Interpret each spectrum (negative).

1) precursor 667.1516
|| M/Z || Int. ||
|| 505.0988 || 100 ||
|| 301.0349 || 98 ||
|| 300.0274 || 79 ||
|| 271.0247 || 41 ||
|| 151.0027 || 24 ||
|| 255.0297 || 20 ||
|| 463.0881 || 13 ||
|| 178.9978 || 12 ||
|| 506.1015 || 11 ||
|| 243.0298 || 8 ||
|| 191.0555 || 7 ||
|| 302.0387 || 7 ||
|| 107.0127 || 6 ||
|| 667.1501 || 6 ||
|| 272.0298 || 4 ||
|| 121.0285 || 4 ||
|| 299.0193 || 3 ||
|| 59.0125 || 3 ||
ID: Likely formula C29H32O18 ([M-H]-, ion C29H31O18-). Likely class: Flavonoids. CE 27.5.

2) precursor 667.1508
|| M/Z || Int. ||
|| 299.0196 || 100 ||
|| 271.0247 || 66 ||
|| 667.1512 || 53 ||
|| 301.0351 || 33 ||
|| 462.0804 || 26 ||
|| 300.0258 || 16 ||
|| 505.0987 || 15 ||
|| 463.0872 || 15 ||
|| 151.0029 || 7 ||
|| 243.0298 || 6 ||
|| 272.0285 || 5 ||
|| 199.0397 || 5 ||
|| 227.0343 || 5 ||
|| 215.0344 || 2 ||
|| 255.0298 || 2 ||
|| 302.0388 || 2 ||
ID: Likely formula C29H32O18 ([M-H]-, ion C29H31O18-). CE 27.5.
Structure candidates for C29H32O18 [M-H]-, most likely first: CC(=O)OCC1OC(Oc2c(-c3ccc(O)c(O)c3)oc3cc(OC4OC(CO)C(O)C(O)C4O)cc(O)c3c2=O)C(O)C(O)C1O (in silico), p=0.12 | CC(=O)OC1C(Oc2c(-c3ccc(O)c(O)c3)oc3cc(OC4OC(CO)C(O)C(O)C4O)cc(O)c3c2=O)OC(CO)C(O)C1O (in silico), p=0.06 | not listed, p=0.82

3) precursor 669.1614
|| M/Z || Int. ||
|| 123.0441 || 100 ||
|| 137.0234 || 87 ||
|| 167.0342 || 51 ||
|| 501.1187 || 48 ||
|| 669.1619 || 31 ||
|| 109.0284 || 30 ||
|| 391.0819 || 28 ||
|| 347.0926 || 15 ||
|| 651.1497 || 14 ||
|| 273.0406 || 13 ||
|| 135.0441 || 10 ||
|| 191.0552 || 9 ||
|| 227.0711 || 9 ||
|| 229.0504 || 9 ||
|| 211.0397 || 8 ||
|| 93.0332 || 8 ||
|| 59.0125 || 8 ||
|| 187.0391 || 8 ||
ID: Formula C30H23FN10O8 ([M-H]-), rings plus double bonds: 24. No structure assigned. CE 27.5.

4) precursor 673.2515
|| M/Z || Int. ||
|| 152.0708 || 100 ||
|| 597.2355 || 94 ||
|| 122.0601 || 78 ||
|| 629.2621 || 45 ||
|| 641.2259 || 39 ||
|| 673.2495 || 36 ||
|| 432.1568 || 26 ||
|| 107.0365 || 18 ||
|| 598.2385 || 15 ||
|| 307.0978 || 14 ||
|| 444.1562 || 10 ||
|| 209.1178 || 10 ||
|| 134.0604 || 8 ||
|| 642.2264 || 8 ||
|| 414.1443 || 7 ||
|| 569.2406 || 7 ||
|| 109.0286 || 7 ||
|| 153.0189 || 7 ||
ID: Likely formula C35H38N4O10 ([M-H]-, ion C35H37N4O10-). Likely class: Tetrapyrroles and derivatives. CE 27.5.

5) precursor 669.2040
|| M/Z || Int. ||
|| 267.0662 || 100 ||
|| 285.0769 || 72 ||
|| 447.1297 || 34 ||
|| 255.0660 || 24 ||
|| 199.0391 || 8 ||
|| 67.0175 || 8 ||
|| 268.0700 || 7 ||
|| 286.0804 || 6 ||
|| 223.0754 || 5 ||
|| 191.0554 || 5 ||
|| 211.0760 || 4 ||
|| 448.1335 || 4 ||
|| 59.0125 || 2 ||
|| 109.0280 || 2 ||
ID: Assigned ions: 447.1297 C22H23O10-, 285.0769 C16H13O5-, 267.0662 C16H11O4-. The ion is C30H37O17-. CE 27.5.

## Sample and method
Species named by the depositors: Morus alba
MS platform: Q Exactive
Dataset: Reference metabolome of Morus alba, several tissues, redundant spectra removed
